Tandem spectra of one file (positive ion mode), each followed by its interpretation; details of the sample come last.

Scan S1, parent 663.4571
Major, > 33 %: 495.269 [C30H40O4P+], 551.331 [C34H48O4P+], 607.393 [C38H56O4P+ loss of C4H8]
Moderate, 8–33 %: 383.144 [C22H24O4P+], 439.207 [C26H32O4P+], 440.210, 496.273, 552.335, 608.397, 663.455 [C42H64O4P+ (precursor)]
Minor, ≤ 8 %: 384.144, 497.276, 553.340, 609.399
Annotation?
[M+H]+ of Tris(2,4-di-tert-butylphenyl)phosphate (C42H63O4P); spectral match. CC(C)(C)c1ccc(OP(=O)(Oc2ccc(C(C)(C)C)cc2C(C)(C)C)Oc2ccc(C(C)(C)C)cc2C(C)(C)C)c(C(C)(C)C)c1. RT 11.0 min.

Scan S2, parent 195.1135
Major, > 33 %: 98.061 [C5H8NO+ loss of C5H7NO], 195.114 [C10H15N2O2+ (precursor)]
Moderate, 8–33 %: 70.066 [C4H8N+], 110.072, 135.044 [C8H7O2+ loss of C2H8N2], 138.067
Minor, ≤ 8 %: 72.938, 79.055 [C6H7+], 99.064, 102.947, 107.050 [C7H7O+ loss of C3H8N2O], 116.963, 146.973, 164.983
What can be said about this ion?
Composition C10H15N2O2+; not identified further. (p = 1.00). RT 1.8 min.

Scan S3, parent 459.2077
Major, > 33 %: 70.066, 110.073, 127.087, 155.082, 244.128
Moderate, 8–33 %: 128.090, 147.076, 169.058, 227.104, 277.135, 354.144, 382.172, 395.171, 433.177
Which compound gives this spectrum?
No confident match or formula. RT 1.7 min.

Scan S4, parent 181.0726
Major, > 33 %: 110.072 [C5H8N3+ loss of C2HNO2], 138.067 [C6H8N3O+ loss of HNCO], 163.062 [C7H7N4O+ loss of H2O], 181.072 [C7H9N4O2+ (precursor)]
Moderate, 8–33 %: 83.061 [C4H7N2+ loss of C3H2N2O2], 108.056 [C5H6N3+ loss of C2H3NO2], 113.035 [C4H5N2O2+ loss of C3H4N2], 122.059, 123.044, 135.067 [C6H7N4+ loss of CH2O2], 137.083 [C6H9N4+ loss of CO2]
Minor, ≤ 8 %: 67.030 [C3H3N2+], 109.040 [C5H5N2O+ loss of C2H4N2O], 139.070
Best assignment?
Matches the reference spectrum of Theobromine. Formula C7H8N4O2, ion [M+H]+, structure Cn1cnc2c1c(=O)[nH]c(=O)n2C. RT 1.4 min.

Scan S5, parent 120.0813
Major, > 33 %: 77.040 [C6H5+ loss of C2H5N], 91.055 [C7H7+ loss of CH3N], 103.055 [C8H7+ loss of NH3]
Moderate, 8–33 %: 95.050, 104.058, 105.046, 120.082 [C8H10N+ (precursor)]
Minor, ≤ 8 %: 80.051, 81.036, 90.950, 92.059, 93.075, 102.047, 118.064
Annotation?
Composition C8H10N+; not identified further. (p = 1.00). RT 0.7 min.

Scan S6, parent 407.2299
Major, > 33 %: 213.124 [C10H17N2O3+], 310.177 [C15H24N3O4+ loss of C5H7NO]
Moderate, 8–33 %: 70.066 [C4H8N+], 98.061 [C5H8NO+], 116.071 [C5H10NO2+], 126.056 [C6H8NO2+], 167.119 [C9H15N2O+], 195.113 [C10H15N2O2+], 214.127, 407.229 [C20H31N4O5+ (precursor)]
Minor, ≤ 8 %: 127.087 [C6H11N2O+], 181.073 [C7H9N4O2+], 225.038, 311.180
Identity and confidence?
Ion C20H31N4O5+, likely [M+H]+ of C20H30N4O5; structure open. (p = 0.98). RT 1.4 min.
Candidates for C20H30N4O5 [M+H]+, with the chance of each: O=C(O)C1CCCN1C(=O)C1CCCN1C(=O)C1CCCN1C(=O)C1CCCN1 (in silico) (0.22); O=C(OC(=O)C1CCCN1C(=O)C1CCCN1)C1CCCN1C(=O)C1CCCN1 (0.04); none of these (0.74)

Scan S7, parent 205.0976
Major, > 33 %: 118.065 [C8H8N+ (*c1c[nH]c2ccccc12)], 143.073, 144.081 [C10H10N+ loss of CH3NO2], 146.060 [C9H8NO+ loss of C2H5NO]
Moderate, 8–33 %: 91.055 [C7H7+], 115.055 [C9H7+ loss of C2H6N2O2], 117.061, 130.066 [C9H8N+ indolylmethyl (quinolinium)], 132.081 [C9H10N+ (*Cc1c[nH]c2ccccc12)], 142.066 [C10H8N+ loss of CH5NO2], 159.092 [C10H11N2+ tryptophan immonium], 170.060 [C11H8NO+ loss of H2O + NH3], 188.070 [C11H10NO2+ loss of NH3]
Minor, ≤ 8 %: 147.064
What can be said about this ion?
C11H12N2O2, seen as [M+H]+. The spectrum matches Tryptophan, c12ccccc1c(CC(N)C(=O)O)c[nH]2 (MSI level 2). RT 1.5 min.

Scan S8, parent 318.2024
Major, > 33 %: 86.097 [C5H12N+], 110.072 [C5H8N3+], 136.931, 185.165 [C10H21N2O+], 228.979, 246.989
Moderate, 8–33 %: 70.065 [C4H8N+], 72.081 [C4H10N+], 112.087 [C5H10N3+], 131.003, 154.942, 172.952, 219.134 [C9H19N2O4+ loss of C5H9NO], 244.132
Annotation?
Ion C14H28N3O5+, likely [M+H]+ of C14H27N3O5; structure open. (p = 0.94). RT 0.9 min.

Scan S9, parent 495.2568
Major, > 33 %: 127.087 [C6H11N2O+], 155.082 [C7H11N2O2+], 244.130 [C10H18N3O4+], 341.182
Moderate, 8–33 %: 147.076 [C5H11N2O3+], 156.085, 252.135 [C12H18N3O3+], 342.184, 495.256 [C22H35N6O7+ (precursor)]
Minor, ≤ 8 %: 70.066 [C4H8N+], 126.056 [C6H8NO2+], 195.114 [C10H15N2O2+], 245.134, 301.152 [C12H21N4O5+]
Which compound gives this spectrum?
Ion C22H35N6O7+, likely [M+H]+ of C22H34N6O7; structure open. Class: Polypeptides. (p = 1.00). RT 0.6 min.
Candidates for C22H34N6O7 [M+H]+, with the chance of each: NCC(=O)N1CCCC1C(=O)N1CCCC1C(=O)N1CCCC1C(=O)NC(CCC(N)=O)C(=O)O (in silico) (0.23); none of these (0.77)

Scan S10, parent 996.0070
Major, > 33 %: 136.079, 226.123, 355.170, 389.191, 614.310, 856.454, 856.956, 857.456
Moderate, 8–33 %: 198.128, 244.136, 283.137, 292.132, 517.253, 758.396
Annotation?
Unassigned. RT 4.0 min.

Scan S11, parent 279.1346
Major, > 33 %: 136.076 [C8H10NO+ tyrosine immonium]
Moderate, 8–33 %: 91.054 [C7H7+ benzyl/tropylium], 116.070 [C5H10NO2+ (*N1CCCC1C(=O)O)], 119.049 [C8H7O+]
Minor, ≤ 8 %: 70.065 [C4H8N+ pyrrolinium (proline/pyrrolidine immonium)], 110.069, 114.053, 118.066 [C8H8N+], 120.051, 120.080, 137.079, 164.983, 231.113
What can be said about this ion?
[M+H]+ of tyrosyl-proline (C14H18N2O4); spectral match. OC(=O)C1CCCN1C(=O)C(N)Cc1ccc(O)cc1. RT 1.5 min.

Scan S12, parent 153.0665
Major, > 33 %: 108.045 [C6H6NO+ loss of CH3NO], 110.061 [C6H8NO+ loss of HNCO], 136.040 [C7H6NO2+ loss of NH3], 153.066 [C7H9N2O2+ (precursor)]
Moderate, 8–33 %: 78.035 [C5H4N+ loss of C2H5NO2], 80.051 [C5H6N+ loss of C2H3NO2], 92.050 [C6H6N+ loss of CH3NO2], 122.024 [C6H4NO2+ loss of CH5N], 126.055
Minor, ≤ 8 %: 67.043, 94.028 [C5H4NO+ loss of C2H5NO], 95.013, 106.065, 135.031
Which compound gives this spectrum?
C7H8N2O2, [M+H]+: N1-Methyl-2-pyridone-5-carboxamide or an isomer (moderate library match). c1(=O)ccc(C(=N)O)cn1C. RT 0.5 min.

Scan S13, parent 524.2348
Major, > 33 %: 136.076 [C8H10NO+], 249.160 [C14H21N2O2+]
Moderate, 8–33 %: 86.097 [C5H12N+], 133.061 [C4H9N2O3+], 137.080, 213.051 [C8H9N2O5+], 231.062 [C8H11N2O6+], 248.088 [C8H14N3O6+], 250.163, 251.103 [C12H15N2O4+], 277.155 [C15H21N2O3+], 279.098 [C13H15N2O5+], 392.182
Minor, ≤ 8 %: 230.077 [C8H12N3O5+]
What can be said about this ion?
Ion C23H34N5O9+, likely [M+H]+ of C23H33N5O9; structure open. (p = 1.00). RT 1.7 min.

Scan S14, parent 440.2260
Major, > 33 %: 116.071 [C5H10NO2+], 173.092 [C7H13N2O3+], 440.226 [C18H30N7O6+ (precursor)]
Moderate, 8–33 %: 112.087 [C5H10N3+], 209.093 [C10H13N2O3+], 240.147, 268.141 [C11H18N5O3+]
Minor, ≤ 8 %: 70.066 [C4H8N+], 115.088 [C5H11N2O+], 174.096, 181.098 [C9H13N2O2+], 251.114 [C11H15N4O3+], 325.164, 343.173 [C13H23N6O5+ loss of C5H7NO]
Identity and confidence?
Ion C18H30N7O6+, likely [M+H]+ of C18H29N7O6; structure open. (p = 0.98). RT 1.0 min.
Candidates for C18H29N7O6 [M+H]+, with the chance of each: N=C(N)NCCCC(NC(=O)C1CCC(=O)N1)C(=O)NCC(=O)N1CCCC1C(=O)O (in silico) (0.21); none of these (0.79)

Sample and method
Sample origin: Homo sapiens
Instrument: maXis
Time: time point 7
Extract: methanol
Material: saliva
Project: SEED - Saliva Metabolomics
